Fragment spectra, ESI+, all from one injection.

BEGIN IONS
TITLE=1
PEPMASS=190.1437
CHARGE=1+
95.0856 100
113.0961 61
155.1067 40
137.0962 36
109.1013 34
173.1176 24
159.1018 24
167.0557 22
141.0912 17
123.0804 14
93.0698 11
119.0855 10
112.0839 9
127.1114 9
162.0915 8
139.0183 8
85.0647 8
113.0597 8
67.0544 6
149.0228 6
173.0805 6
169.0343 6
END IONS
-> Composition C9H20NO3+; not identified further. Retention time: 14.7 min.
Peak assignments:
- 67.0544: C5H7+
- 85.0647: C5H9O+
- 93.0698: C7H9+ (loss of C2H11NO3)
- 95.0856: C7H11+ (loss of C2H9NO3)
- 109.1013: C8H13+ (loss of CH7NO3)
- 113.0597: C6H9O2+ (loss of C3H11NO)
- 113.0961: C7H13O+ (loss of C2H7NO2)
- 119.0855: C9H11+ (loss of H9NO3)
- 123.0804: C8H11O+ (loss of CH9NO2)
- 127.1114: C8H15O+ (loss of CH5NO2)
- 137.0962: C9H13O+ (loss of 2 H2O + NH3)
- 141.0912: C8H13O2+ (loss of CH7NO)
- 155.1067: C9H15O2+ (loss of H2O + NH3)
- 159.1018: C8H15O3+ (loss of CH5N)
- 173.1176: C9H17O3+ (loss of NH3)

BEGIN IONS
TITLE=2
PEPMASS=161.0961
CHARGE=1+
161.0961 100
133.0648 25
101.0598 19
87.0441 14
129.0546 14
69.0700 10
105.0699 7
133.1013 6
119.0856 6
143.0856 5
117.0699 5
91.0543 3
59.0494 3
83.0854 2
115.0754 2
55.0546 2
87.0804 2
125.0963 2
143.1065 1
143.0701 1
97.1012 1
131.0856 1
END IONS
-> Composition C11H13O+; not identified further. Retention time: 14.7 min.
Peak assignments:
- 55.0546: C4H7+
- 59.0494: C3H7O+
- 69.0700: C5H9+ (loss of C6H4O)
- 91.0543: C7H7+ (loss of C4H6O)
- 105.0699: C8H9+ (loss of C3H4O)
- 117.0699: C9H9+ (loss of C2H4O)
- 119.0856: C9H11+ (loss of C2H2O)
- 131.0856: C10H11+ (loss of CH2O)
- 133.0648: C9H9O+ (loss of C2H4)
- 133.1013: C10H13+ (loss of CO)
- 143.0856: C11H11+ (loss of H2O)
- 161.0961: precursor

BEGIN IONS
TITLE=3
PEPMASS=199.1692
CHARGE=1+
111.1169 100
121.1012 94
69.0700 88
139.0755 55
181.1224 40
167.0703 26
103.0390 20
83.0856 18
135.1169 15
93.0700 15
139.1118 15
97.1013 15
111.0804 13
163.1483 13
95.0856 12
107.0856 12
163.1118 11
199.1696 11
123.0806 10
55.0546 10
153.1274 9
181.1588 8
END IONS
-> Likely formula C12H22O2 ([M+H]+, ion C12H23O2+). Retention time: 14.5 min.
Peak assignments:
- 55.0546: C4H7+
- 69.0700: C5H9+
- 83.0856: C6H11+
- 93.0700: C7H9+
- 95.0856: C7H11+
- 97.1013: C7H13+
- 107.0856: C8H11+ (loss of C4H12O2)
- 111.0804: C7H11O+ (loss of C5H12O)
- 111.1169: C8H15+ (loss of C4H8O2)
- 135.1169: C10H15+ (loss of C2H8O2)
- 139.1118: C9H15O+ (loss of C3H8O)
- 153.1274: C10H17O+ (loss of C2H6O)
- 163.1483: C12H19+ (loss of 2 H2O)
- 181.1588: C12H21O+ (loss of H2O)
- 199.1696: precursor

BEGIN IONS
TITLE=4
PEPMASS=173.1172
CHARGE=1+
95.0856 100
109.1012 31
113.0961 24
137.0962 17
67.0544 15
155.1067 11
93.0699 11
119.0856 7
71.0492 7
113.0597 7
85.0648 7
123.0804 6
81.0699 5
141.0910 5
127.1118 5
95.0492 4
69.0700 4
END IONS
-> Composition C9H17O3+; not identified further. Retention time: 14.7 min.
Peak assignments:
- 67.0544: C5H7+
- 69.0700: C5H9+
- 71.0492: C4H7O+
- 81.0699: C6H9+ (loss of C3H8O3)
- 85.0648: C5H9O+ (loss of C4H8O2)
- 93.0699: C7H9+ (loss of C2H8O3)
- 95.0492: C6H7O+ (loss of C3H10O2)
- 95.0856: C7H11+ (loss of C2H6O3)
- 109.1012: C8H13+ (loss of CH2O2 + H2O)
- 113.0597: C6H9O2+ (loss of C3H8O)
- 113.0961: C7H13O+ (loss of C2H4O2)
- 119.0856: C9H11+ (loss of 3 H2O)
- 123.0804: C8H11O+ (loss of CH6O2)
- 127.1118: C8H15O+ (loss of CH2O2)
- 137.0962: C9H13O+ (loss of 2 H2O)
- 141.0910: C8H13O2+ (loss of CH4O)
- 155.1067: C9H15O2+ (loss of H2O)

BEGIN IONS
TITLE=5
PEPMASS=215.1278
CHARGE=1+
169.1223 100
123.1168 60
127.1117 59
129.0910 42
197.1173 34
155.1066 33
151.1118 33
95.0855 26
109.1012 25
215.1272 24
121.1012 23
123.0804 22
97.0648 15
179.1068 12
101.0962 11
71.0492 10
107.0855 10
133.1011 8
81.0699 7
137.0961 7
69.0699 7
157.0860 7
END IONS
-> Likely formula C11H18O4 ([M+H]+, ion C11H19O4+). Retention time: 14.6 min.
Peak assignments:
- 69.0699: C5H9+
- 71.0492: C4H7O+
- 81.0699: C6H9+
- 95.0855: C7H11+
- 97.0648: C6H9O+
- 101.0962: C6H13O+
- 107.0855: C8H11+
- 109.1012: C8H13+
- 123.0804: C8H11O+ (loss of C3H8O3)
- 123.1168: C9H15+ (loss of C2H4O4)
- 127.1117: C8H15O+ (loss of C3H4O3)
- 129.0910: C7H13O2+ (loss of C4H6O2)
- 133.1011: C10H13+ (loss of CH6O4)
- 137.0961: C9H13O+ (loss of C2H6O3)
- 151.1118: C10H15O+ (loss of CH2O2 + H2O)
- 155.1066: C9H15O2+ (loss of C2H4O2)
- 157.0860: C8H13O3+ (loss of C3H6O)
- 169.1223: C10H17O2+ (loss of CH2O2)
- 179.1068: C11H15O2+ (loss of 2 H2O)
- 197.1173: C11H17O3+ (loss of H2O)
- 215.1272: precursor

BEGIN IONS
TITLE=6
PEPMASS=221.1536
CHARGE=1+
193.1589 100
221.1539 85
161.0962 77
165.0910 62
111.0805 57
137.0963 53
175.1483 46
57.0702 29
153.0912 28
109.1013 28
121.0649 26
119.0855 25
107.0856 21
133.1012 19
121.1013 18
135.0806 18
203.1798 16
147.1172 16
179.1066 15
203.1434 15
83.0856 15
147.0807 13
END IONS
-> Composition C14H21O2+; not identified further. Retention time: 14.6 min.
Peak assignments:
- 57.0702: C4H9+
- 83.0856: C6H11+
- 107.0856: C8H11+
- 109.1013: C8H13+
- 111.0805: C7H11O+
- 119.0855: C9H11+
- 121.0649: C8H9O+
- 133.1012: C10H13+ (loss of C4H8O2)
- 135.0806: C9H11O+ (loss of C5H10O)
- 137.0963: C9H13O+ (loss of C5H8O)
- 147.0807: C10H11O+ (loss of C4H10O)
- 147.1172: C11H15+ (loss of C3H6O2)
- 153.0912: C9H13O2+ (loss of C5H8)
- 161.0962: C11H13O+ (loss of C3H8O)
- 165.0910: C10H13O2+ (loss of C4H8)
- 175.1483: C13H19+ (loss of CH2O2)
- 179.1066: C11H15O2+ (loss of C3H6)
- 193.1589: C13H21O+ (loss of CO)
- 203.1434: C14H19O+ (loss of H2O)
- 221.1539: precursor

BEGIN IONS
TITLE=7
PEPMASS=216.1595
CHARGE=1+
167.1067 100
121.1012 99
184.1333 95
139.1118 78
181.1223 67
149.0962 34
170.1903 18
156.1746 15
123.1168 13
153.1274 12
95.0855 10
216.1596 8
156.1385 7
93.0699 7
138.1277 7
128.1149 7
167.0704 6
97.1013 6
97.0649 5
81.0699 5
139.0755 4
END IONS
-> Likely formula C11H21NO3 ([M+H]+, ion C11H22NO3+). Class: Fatty Acyls. Retention time: 14.7 min.
Peak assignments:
- 81.0699: C6H9+
- 93.0699: C7H9+
- 95.0855: C7H11+
- 97.0649: C6H9O+
- 97.1013: C7H13+
- 123.1168: C9H15+ (loss of C2H7NO3)
- 138.1277: C9H16N+ (loss of C2H6O3)
- 139.0755: C8H11O2+ (loss of C3H11NO)
- 139.1118: C9H15O+ (loss of C2H7NO2)
- 149.0962: C10H13O+ (loss of CH9NO2)
- 153.1274: C10H17O+ (loss of CH5NO2)
- 156.1385: C9H18NO+ (loss of C2H4O2)
- 167.1067: C10H15O2+ (loss of CH7NO)
- 181.1223: C11H17O2+ (loss of H2O + NH3)
- 184.1333: C10H18NO2+ (loss of CH4O)
- 216.1596: precursor

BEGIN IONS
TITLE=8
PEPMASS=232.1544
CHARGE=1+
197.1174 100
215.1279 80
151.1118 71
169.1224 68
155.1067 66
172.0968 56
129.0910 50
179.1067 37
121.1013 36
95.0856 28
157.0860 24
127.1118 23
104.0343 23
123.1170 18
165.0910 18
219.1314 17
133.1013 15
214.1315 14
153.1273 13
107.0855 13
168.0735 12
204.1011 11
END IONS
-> Composition C11H22NO4+; not identified further. Retention time: 14.6 min.
Peak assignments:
- 95.0856: C7H11+
- 107.0855: C8H11+
- 123.1170: C9H15+
- 127.1118: C8H15O+
- 129.0910: C7H13O2+
- 133.1013: C10H13+ (loss of CH9NO4)
- 151.1118: C10H15O+ (loss of CH7NO3)
- 153.1273: C10H17O+ (loss of CH5NO3)
- 155.1067: C9H15O2+ (loss of C2H7NO2)
- 157.0860: C8H13O3+ (loss of C3H9NO)
- 165.0910: C10H13O2+ (loss of CH9NO2)
- 169.1224: C10H17O2+ (loss of CH5NO2)
- 172.0968: C8H14NO3+ (loss of C3H8O)
- 179.1067: C11H15O2+ (loss of 2 H2O + NH3)
- 197.1174: C11H17O3+ (loss of H2O + NH3)
- 215.1279: C11H19O4+ (loss of NH3)

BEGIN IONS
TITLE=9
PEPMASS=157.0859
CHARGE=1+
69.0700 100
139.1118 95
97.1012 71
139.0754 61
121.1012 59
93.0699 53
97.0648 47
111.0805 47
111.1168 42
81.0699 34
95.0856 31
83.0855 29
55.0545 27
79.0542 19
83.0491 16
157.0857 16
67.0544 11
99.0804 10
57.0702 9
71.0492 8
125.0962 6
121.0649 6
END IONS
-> Composition C8H13O3+; not identified further. Retention time: 14.6 min.
Peak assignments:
- 55.0545: C4H7+
- 57.0702: C4H9+
- 67.0544: C5H7+ (loss of C3H6O3)
- 69.0700: C5H9+ (loss of C3H4O3)
- 71.0492: C4H7O+ (loss of C4H6O2)
- 79.0542: C6H7+ (loss of C2H6O3)
- 81.0699: C6H9+ (loss of C2H4O3)
- 83.0491: C5H7O+ (loss of C3H6O2)
- 83.0855: C6H11+ (loss of C2H2O3)
- 93.0699: C7H9+ (loss of CH2O2 + H2O)
- 95.0856: C7H11+ (loss of CH2O3)
- 97.0648: C6H9O+ (loss of C2H4O2)
- 99.0804: C6H11O+ (loss of C2H2O2)
- 111.0805: C7H11O+ (loss of CH2O2)
- 121.0649: C8H9O+ (loss of 2 H2O)
- 139.0754: C8H11O2+ (loss of H2O)
- 157.0857: precursor

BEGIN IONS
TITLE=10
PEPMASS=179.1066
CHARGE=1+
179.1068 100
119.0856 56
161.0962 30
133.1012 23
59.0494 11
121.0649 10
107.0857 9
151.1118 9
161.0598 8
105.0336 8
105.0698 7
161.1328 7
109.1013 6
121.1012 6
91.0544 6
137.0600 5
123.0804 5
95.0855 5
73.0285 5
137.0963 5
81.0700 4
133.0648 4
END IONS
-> Composition C11H15O2+; not identified further. Retention time: 14.6 min.
Peak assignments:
- 59.0494: C3H7O+
- 73.0285: C3H5O2+
- 81.0700: C6H9+ (loss of C5H6O2)
- 91.0544: C7H7+ (loss of C4H8O2)
- 95.0855: C7H11+ (loss of C4H4O2)
- 105.0336: C7H5O+ (loss of C4H10O)
- 105.0698: C8H9+ (loss of C3H6O2)
- 107.0857: C8H11+ (loss of C3H4O2)
- 109.1013: C8H13+ (loss of C3H2O2)
- 119.0856: C9H11+ (loss of C2H4O2)
- 121.0649: C8H9O+ (loss of C3H6O)
- 123.0804: C8H11O+ (loss of C3H4O)
- 133.0648: C9H9O+ (loss of C2H6O)
- 133.1012: C10H13+ (loss of CH2O2)
- 137.0600: C8H9O2+ (loss of C3H6)
- 137.0963: C9H13O+ (loss of C2H2O)
- 151.1118: C10H15O+ (loss of CO)
- 161.0962: C11H13O+ (loss of H2O)
- 179.1068: precursor

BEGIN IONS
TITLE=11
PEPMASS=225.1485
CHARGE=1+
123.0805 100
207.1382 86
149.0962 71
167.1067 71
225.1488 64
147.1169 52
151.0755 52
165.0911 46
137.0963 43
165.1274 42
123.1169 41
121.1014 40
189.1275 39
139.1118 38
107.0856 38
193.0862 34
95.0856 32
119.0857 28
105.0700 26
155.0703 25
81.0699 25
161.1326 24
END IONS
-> Composition C13H21O3+; not identified further. Retention time: 14.6 min.
Peak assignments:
- 81.0699: C6H9+
- 95.0856: C7H11+
- 105.0700: C8H9+
- 107.0856: C8H11+
- 119.0857: C9H11+
- 123.0805: C8H11O+
- 123.1169: C9H15+
- 137.0963: C9H13O+ (loss of C4H8O2)
- 139.1118: C9H15O+ (loss of C4H6O2)
- 147.1169: C11H15+ (loss of C2H6O3)
- 149.0962: C10H13O+ (loss of C3H8O2)
- 151.0755: C9H11O2+ (loss of C4H10O)
- 155.0703: C8H11O3+ (loss of C5H10)
- 161.1326: C12H17+ (loss of CH2O2 + H2O)
- 165.0911: C10H13O2+ (loss of C3H8O)
- 165.1274: C11H17O+ (loss of C2H4O2)
- 167.1067: C10H15O2+ (loss of C3H6O)
- 189.1275: C13H17O+ (loss of 2 H2O)
- 207.1382: C13H19O2+ (loss of H2O)
- 225.1488: precursor

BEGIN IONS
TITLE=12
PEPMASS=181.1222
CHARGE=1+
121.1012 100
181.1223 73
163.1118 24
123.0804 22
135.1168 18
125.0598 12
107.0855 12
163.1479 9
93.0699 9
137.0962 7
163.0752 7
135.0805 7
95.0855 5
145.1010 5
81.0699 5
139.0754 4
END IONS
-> Composition C11H17O2+; not identified further. Retention time: 14.5 min.
Peak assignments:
- 81.0699: C6H9+
- 93.0699: C7H9+ (loss of C4H8O2)
- 95.0855: C7H11+ (loss of C4H6O2)
- 107.0855: C8H11+ (loss of C3H6O2)
- 123.0804: C8H11O+ (loss of C3H6O)
- 125.0598: C7H9O2+ (loss of C4H8)
- 135.0805: C9H11O+ (loss of C2H6O)
- 135.1168: C10H15+ (loss of CH2O2)
- 137.0962: C9H13O+ (loss of C2H4O)
- 139.0754: C8H11O2+ (loss of C3H6)
- 145.1010: C11H13+ (loss of 2 H2O)
- 163.1118: C11H15O+ (loss of H2O)
- 181.1223: precursor

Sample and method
Source given for the study: environmental samples
Sample metadata: material: algae extract; method: laboratory 24; extract: PPL solid-phase extraction
Data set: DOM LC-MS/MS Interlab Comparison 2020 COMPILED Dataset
